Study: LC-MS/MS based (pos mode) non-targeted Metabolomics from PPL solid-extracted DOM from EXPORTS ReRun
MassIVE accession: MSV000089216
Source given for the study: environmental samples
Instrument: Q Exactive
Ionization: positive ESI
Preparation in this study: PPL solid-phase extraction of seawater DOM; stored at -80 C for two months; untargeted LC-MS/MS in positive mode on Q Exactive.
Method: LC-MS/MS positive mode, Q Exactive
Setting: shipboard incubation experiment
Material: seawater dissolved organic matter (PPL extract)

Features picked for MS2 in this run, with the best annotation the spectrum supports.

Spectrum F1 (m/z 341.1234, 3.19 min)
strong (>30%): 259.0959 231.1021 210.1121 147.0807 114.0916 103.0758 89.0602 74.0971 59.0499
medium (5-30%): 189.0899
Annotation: C16H21O8+; most likely C16H20O8 as [M+H]+. No structure assigned.
Fragment ions: 59.0499 C3H7O+; 89.0602 C4H9O2+; 103.0758 C5H11O2+; 147.0807 C10H11O+; 231.1021 C14H15O3+

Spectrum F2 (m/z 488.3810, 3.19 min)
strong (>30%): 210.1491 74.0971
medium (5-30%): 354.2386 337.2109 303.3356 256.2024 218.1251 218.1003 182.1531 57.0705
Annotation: Ion formula C24H50N5O5+; adduct and structure open. This ion alone may not settle the call.
Fragment ions: 57.0705 C4H9+; 74.0971 C4H12N+; 210.1491 C12H20NO2+; 218.1251 C7H16N5O3+; 256.2024 C13H26N3O2+

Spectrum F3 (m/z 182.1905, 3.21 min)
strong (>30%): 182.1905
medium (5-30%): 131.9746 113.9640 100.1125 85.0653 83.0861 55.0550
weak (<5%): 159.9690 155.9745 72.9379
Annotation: Ion formula C12H24N+; adduct and structure open.
Fragment ions: 55.0550 C4H7+; 83.0861 C6H11+ loss of C6H13N; 100.1125 C6H14N+ loss of C6H10; 182.1905 C12H24N+ (precursor)

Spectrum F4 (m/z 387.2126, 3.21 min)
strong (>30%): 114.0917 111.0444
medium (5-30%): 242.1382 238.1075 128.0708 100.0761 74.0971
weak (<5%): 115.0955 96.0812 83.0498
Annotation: Tentative composition C18H31N2O7+.
Fragment ions: 74.0971 C4H12N+; 83.0498 C5H7O+; 96.0812 C6H10N+; 100.0761 C5H10NO+; 111.0444 C6H7O2+; 114.0917 C6H12NO+; 128.0708 C6H10NO2+; 238.1075 C12H16NO4+

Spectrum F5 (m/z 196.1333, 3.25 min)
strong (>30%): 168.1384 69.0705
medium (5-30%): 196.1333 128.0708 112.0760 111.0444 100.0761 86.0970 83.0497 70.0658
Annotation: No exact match. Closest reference: N-Vinylcaprolactam, C=CN1CCCCCC1=O ([M+H]+ 140.1070), shifted by +56.0262 (+C3H4O). Ion C11H18NO2+, neutral C11H17NO2. The link is tentative.
Fragment ions: 69.0705 C5H9+; 70.0658 C4H8N+; 100.0761 C5H10NO+ loss of C6H8O; 111.0444 C6H7O2+ loss of C5H11N; 112.0760 C6H10NO+ loss of C5H8O; 128.0708 C6H10NO2+ loss of C5H8; 168.1384 C10H18NO+ loss of CO; 196.1333 C11H18NO2+ (precursor)

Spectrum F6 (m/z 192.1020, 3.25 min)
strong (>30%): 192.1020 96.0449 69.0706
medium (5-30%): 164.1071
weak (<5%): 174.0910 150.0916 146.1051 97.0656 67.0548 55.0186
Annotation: Ion formula C11H14NO2+; adduct and structure open.
Fragment ions: 69.0706 C5H9+; 96.0449 C5H6NO+ loss of C6H8O; 97.0656 C6H9O+ loss of C5H5NO; 164.1071 C10H14NO+ loss of CO; 192.1020 C11H14NO2+ (precursor)

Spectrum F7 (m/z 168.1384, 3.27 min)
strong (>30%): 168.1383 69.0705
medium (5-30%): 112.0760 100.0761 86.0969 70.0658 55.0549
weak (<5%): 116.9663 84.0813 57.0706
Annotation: Ion formula C10H18NO+; adduct and structure open.
Fragment ions: 55.0549 C4H7+; 57.0706 C4H9+; 69.0705 C5H9+ loss of C5H9NO; 70.0658 C4H8N+ loss of C6H10O; 84.0813 C5H10N+ loss of C5H8O; 86.0969 C5H12N+ loss of C5H6O; 100.0761 C5H10NO+ loss of C5H8; 112.0760 C6H10NO+ loss of C4H8; 168.1383 C10H18NO+ (precursor)

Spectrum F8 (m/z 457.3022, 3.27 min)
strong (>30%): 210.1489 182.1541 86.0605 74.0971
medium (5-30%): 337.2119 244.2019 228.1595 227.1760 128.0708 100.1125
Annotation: C22H41N4O6+; most likely C22H40N4O6 as [M+H]+. No structure assigned.
Possible structures for C22H40N4O6 [M+H]+ (probability): NC(=O)CCCCC(=O)NCCCCCCNC(=O)CCCCC(=O)NCCCC(=O)O (in silico): 0.16; other: 0.84
Fragment ions: 74.0971 C4H12N+; 86.0605 C4H8NO+; 100.1125 C6H14N+; 128.0708 C6H10NO2+; 182.1541 C11H20NO+; 210.1489 C12H20NO2+; 227.1760 C12H23N2O2+; 228.1595 C12H22NO3+; 244.2019 C12H26N3O2+

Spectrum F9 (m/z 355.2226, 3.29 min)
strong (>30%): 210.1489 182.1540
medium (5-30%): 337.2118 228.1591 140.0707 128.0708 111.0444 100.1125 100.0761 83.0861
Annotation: Ion formula C18H31N2O5+; adduct and structure open.
Fragment ions: 83.0861 C6H11+; 100.0761 C5H10NO+; 100.1125 C6H14N+; 111.0444 C6H7O2+; 128.0708 C6H10NO2+; 140.0707 C7H10NO2+; 182.1540 C11H20NO+; 210.1489 C12H20NO2+

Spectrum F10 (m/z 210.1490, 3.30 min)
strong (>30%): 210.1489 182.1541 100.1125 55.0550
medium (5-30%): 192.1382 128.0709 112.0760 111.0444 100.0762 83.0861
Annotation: Ion formula C12H20NO2+; adduct and structure open. May be an in-source fragment.
Fragment ions: 55.0550 C4H7+; 83.0861 C6H11+; 100.0762 C5H10NO+; 100.1125 C6H14N+; 111.0444 C6H7O2+ loss of C6H13N; 112.0760 C6H10NO+ loss of C6H10O; 128.0709 C6H10NO2+ loss of C6H10; 182.1541 C11H20NO+ loss of CO; 192.1382 C12H18NO+ loss of H2O; 210.1489 C12H20NO2+ (precursor)

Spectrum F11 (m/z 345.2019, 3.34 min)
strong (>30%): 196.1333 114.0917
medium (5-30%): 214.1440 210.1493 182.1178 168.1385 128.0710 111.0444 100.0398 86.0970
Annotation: C16H29N2O6+; most likely C16H28N2O6 as [M+H]+. No structure assigned.
Fragment ions: 86.0970 C5H12N+; 100.0398 C4H6NO2+; 111.0444 C6H7O2+; 114.0917 C6H12NO+; 128.0710 C6H10NO2+; 168.1385 C10H18NO+; 182.1178 C10H16NO2+; 196.1333 C11H18NO2+; 210.1493 C12H20NO2+; 214.1440 C11H20NO3+

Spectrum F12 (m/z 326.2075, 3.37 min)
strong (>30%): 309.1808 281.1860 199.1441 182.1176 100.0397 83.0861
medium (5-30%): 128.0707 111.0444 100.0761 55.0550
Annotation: Ion formula C16H28N3O4+; adduct and structure open.
Fragment ions: 55.0550 C4H7+; 83.0861 C6H11+; 100.0397 C4H6NO2+; 100.0761 C5H10NO+; 111.0444 C6H7O2+; 128.0707 C6H10NO2+; 182.1176 C10H16NO2+; 199.1441 C10H19N2O2+; 281.1860 C15H25N2O3+ loss of CH3NO

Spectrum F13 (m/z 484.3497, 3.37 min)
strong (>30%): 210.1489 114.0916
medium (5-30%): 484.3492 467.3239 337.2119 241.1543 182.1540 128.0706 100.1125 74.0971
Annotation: C24H46N5O5+; most likely C24H45N5O5 as [M+H]+. No structure assigned.
Fragment ions: 74.0971 C4H12N+; 100.1125 C6H14N+; 114.0916 C6H12NO+; 128.0706 C6H10NO2+; 182.1540 C11H20NO+; 210.1489 C12H20NO2+; 241.1543 C10H19N5O2+•; 337.2119 C16H27N5O3+•; 467.3239 C24H43N4O5+ loss of NH3; 484.3492 C24H46N5O5+ (precursor)

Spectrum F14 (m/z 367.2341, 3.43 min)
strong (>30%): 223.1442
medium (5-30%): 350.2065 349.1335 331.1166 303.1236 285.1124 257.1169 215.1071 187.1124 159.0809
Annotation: Ion formula C18H31N4O4+; adduct and structure open. This ion alone may not settle the call.
Fragment ions: 159.0809 C11H11O+; 187.1124 C13H15O+; 223.1442 C12H19N2O2+

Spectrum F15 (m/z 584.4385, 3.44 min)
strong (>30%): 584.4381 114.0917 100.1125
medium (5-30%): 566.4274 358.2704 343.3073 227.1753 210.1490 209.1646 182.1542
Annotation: C30H58N5O6+; most likely C30H57N5O6 as [M+H]+. No structure assigned. Class: Fatty Acyls.
Fragment ions: 100.1125 C6H14N+; 114.0917 C6H12NO+; 182.1542 C11H20NO+; 209.1646 C12H21N2O+; 210.1490 C12H20NO2+; 227.1753 C12H23N2O2+; 343.3073 C18H39N4O2+; 358.2704 C18H36N3O4+; 584.4381 C30H58N5O6+ (precursor)

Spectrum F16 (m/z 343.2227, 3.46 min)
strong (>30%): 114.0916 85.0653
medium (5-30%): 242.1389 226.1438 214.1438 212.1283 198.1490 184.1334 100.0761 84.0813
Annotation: C17H31N2O5+; most likely C17H30N2O5 as [M+H]+. No structure assigned.
Fragment ions: 84.0813 C5H10N+; 85.0653 C5H9O+; 100.0761 C5H10NO+; 114.0916 C6H12NO+; 184.1334 C10H18NO2+; 198.1490 C11H20NO2+; 212.1283 C11H18NO3+; 214.1438 C11H20NO3+; 226.1438 C12H20NO3+; 242.1389 C12H20NO4+

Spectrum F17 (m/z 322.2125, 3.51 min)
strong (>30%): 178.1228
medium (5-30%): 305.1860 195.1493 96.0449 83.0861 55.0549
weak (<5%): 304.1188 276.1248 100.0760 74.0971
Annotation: Tentative composition C17H28N3O3+.
Fragment ions: 55.0549 C4H7+; 74.0971 C4H12N+; 83.0861 C6H11+; 96.0449 C5H6NO+; 178.1228 C11H16NO+; 195.1493 C11H19N2O+; 305.1860 C17H25N2O3+ loss of NH3

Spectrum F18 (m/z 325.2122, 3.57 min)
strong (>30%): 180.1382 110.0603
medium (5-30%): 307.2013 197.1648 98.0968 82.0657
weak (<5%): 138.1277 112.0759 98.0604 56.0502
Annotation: Ion formula C17H29N2O4+; adduct and structure open.
Fragment ions: 56.0502 C3H6N+; 82.0657 C5H8N+; 98.0968 C6H12N+; 110.0603 C6H8NO+; 138.1277 C9H16N+; 180.1382 C11H18NO+; 197.1648 C11H21N2O+

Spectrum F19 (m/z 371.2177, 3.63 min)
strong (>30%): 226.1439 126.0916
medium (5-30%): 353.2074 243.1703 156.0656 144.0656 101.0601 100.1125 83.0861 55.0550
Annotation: C18H31N2O6+; most likely C18H30N2O6 as [M+H]+. No structure assigned.
Fragment ions: 55.0550 C4H7+; 83.0861 C6H11+; 100.1125 C6H14N+; 101.0601 C5H9O2+; 126.0916 C7H12NO+; 144.0656 C6H10NO3+; 156.0656 C7H10NO3+; 226.1439 C12H20NO3+; 243.1703 C12H23N2O3+; 353.2074 C18H29N2O5+ loss of H2O

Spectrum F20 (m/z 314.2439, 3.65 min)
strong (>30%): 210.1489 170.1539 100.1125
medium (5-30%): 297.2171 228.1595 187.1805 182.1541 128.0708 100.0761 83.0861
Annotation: C16H32N3O3+; most likely C16H31N3O3 as [M+H]+. No structure assigned. Class: Fatty Acyls.
Fragment ions: 83.0861 C6H11+; 100.0761 C5H10NO+; 100.1125 C6H14N+; 128.0708 C6H10NO2+; 170.1539 C10H20NO+; 182.1541 C11H20NO+; 187.1805 C10H23N2O+; 210.1489 C12H20NO2+; 228.1595 C12H22NO3+ loss of C4H10N2

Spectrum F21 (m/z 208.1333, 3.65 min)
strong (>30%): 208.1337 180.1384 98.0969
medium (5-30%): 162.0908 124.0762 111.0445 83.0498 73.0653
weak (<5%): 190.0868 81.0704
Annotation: Ion formula C12H18NO2+; adduct and structure open.
Fragment ions: 73.0653 C4H9O+; 83.0498 C5H7O+; 98.0969 C6H12N+; 111.0445 C6H7O2+ loss of C6H11N; 124.0762 C7H10NO+ loss of C5H8O; 180.1384 C11H18NO+ loss of CO; 208.1337 C12H18NO2+ (precursor)

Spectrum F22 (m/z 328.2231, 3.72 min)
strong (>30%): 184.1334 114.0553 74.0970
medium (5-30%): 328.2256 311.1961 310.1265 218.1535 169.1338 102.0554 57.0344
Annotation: Tentative composition C16H30N3O4+.
Fragment ions: 57.0344 C3H5O+; 74.0970 C4H12N+; 102.0554 C4H8NO2+; 114.0553 C5H8NO2+; 169.1338 C9H17N2O+; 184.1334 C10H18NO2+; 328.2256 C16H30N3O4+ (precursor)

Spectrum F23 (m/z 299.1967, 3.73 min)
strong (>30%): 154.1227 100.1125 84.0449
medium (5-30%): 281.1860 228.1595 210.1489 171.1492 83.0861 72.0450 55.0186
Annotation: C15H27N2O4+; most likely C15H26N2O4 as [M+H]+. No structure assigned.
Fragment ions: 55.0186 C3H3O+; 72.0450 C3H6NO+; 83.0861 C6H11+; 84.0449 C4H6NO+; 100.1125 C6H14N+; 154.1227 C9H16NO+; 171.1492 C9H19N2O+; 210.1489 C12H20NO2+ loss of C3H7NO2; 228.1595 C12H22NO3+ loss of C3H5NO; 281.1860 C15H25N2O3+ loss of H2O

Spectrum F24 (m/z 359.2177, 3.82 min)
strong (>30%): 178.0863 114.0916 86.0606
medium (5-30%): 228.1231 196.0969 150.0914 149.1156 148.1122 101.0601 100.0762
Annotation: C17H31N2O6+; most likely C17H30N2O6 as [M+H]+. No structure assigned. Class: Carboxylic acids and derivatives.
Fragment ions: 86.0606 C4H8NO+; 100.0762 C5H10NO+; 101.0601 C5H9O2+; 114.0916 C6H12NO+; 148.1122 C10H14N+; 150.0914 C9H12NO+; 178.0863 C10H12NO2+; 196.0969 C10H14NO3+; 228.1231 C11H18NO4+

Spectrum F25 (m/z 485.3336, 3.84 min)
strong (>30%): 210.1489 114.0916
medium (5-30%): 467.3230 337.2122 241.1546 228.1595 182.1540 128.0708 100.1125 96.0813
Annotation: C24H45N4O6+; most likely C24H44N4O6 as [M+H]+. No structure assigned.
Fragment ions: 96.0813 C6H10N+; 100.1125 C6H14N+; 114.0916 C6H12NO+; 128.0708 C6H10NO2+; 182.1540 C11H20NO+; 210.1489 C12H20NO2+; 228.1595 C12H22NO3+; 241.1546 C12H21N2O3+; 467.3230 C24H43N4O5+ loss of H2O

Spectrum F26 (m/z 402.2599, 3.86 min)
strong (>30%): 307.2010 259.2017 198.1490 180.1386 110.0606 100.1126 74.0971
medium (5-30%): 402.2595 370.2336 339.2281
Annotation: Tentative composition C19H36N3O6+.
Fragment ions: 74.0971 C4H12N+; 100.1126 C6H14N+; 110.0606 C6H8NO+; 180.1386 C11H18NO+; 198.1490 C11H20NO2+; 259.2017 C13H27N2O3+; 339.2281 C18H31N2O4+ loss of CH5NO2; 402.2595 C19H36N3O6+ (precursor)

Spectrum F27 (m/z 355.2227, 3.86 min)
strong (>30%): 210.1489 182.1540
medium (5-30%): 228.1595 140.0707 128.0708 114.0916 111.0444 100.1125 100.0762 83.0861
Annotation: Ion formula C18H31N2O5+; adduct and structure open.
Possible structures (probability): O=C(O)CCCCC(=O)NCCCCCCNC(=O)CCCCC(=O)O as [M+H-H2O]+: 0.16; O=C1CCCCC(=O)OC(=O)CCCCC(=O)NCCCCCCN1 as [M+H]+ (in silico): 0.05; other: 0.79
Fragment ions: 83.0861 C6H11+; 100.0762 C5H10NO+; 100.1125 C6H14N+; 111.0444 C6H7O2+; 114.0916 C6H12NO+; 128.0708 C6H10NO2+; 140.0707 C7H10NO2+; 182.1540 C11H20NO+; 210.1489 C12H20NO2+; 228.1595 C12H22NO3+

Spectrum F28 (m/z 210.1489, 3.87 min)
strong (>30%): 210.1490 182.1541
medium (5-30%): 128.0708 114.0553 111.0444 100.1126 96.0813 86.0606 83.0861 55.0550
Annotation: Ion formula C12H20NO2+; adduct and structure open. May be an in-source fragment.
Fragment ions: 55.0550 C4H7+; 83.0861 C6H11+; 86.0606 C4H8NO+; 96.0813 C6H10N+; 100.1126 C6H14N+; 111.0444 C6H7O2+ loss of C6H13N; 114.0553 C5H8NO2+ loss of C7H12; 128.0708 C6H10NO2+ loss of C6H10; 182.1541 C11H20NO+ loss of CO; 210.1490 C12H20NO2+ (precursor)

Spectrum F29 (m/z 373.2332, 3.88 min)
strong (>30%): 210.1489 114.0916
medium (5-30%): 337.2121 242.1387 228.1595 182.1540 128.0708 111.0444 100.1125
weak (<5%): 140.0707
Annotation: Ion formula C18H33N2O6+; adduct and structure open.
Fragment ions: 100.1125 C6H14N+; 111.0444 C6H7O2+; 114.0916 C6H12NO+; 128.0708 C6H10NO2+; 140.0707 C7H10NO2+; 182.1540 C11H20NO+; 210.1489 C12H20NO2+; 228.1595 C12H22NO3+; 242.1387 C12H20NO4+

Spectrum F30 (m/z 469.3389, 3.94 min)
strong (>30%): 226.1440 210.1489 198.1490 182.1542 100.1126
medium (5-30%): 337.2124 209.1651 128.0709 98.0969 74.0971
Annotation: C24H45N4O5+; most likely C24H44N4O5 as [M+H]+. No structure assigned.
Fragment ions: 74.0971 C4H12N+; 98.0969 C6H12N+; 100.1126 C6H14N+; 128.0709 C6H10NO2+; 182.1542 C11H20NO+; 198.1490 C11H20NO2+; 209.1651 C12H21N2O+; 210.1489 C12H20NO2+; 226.1440 C12H20NO3+; 337.2124 C18H29N2O4+
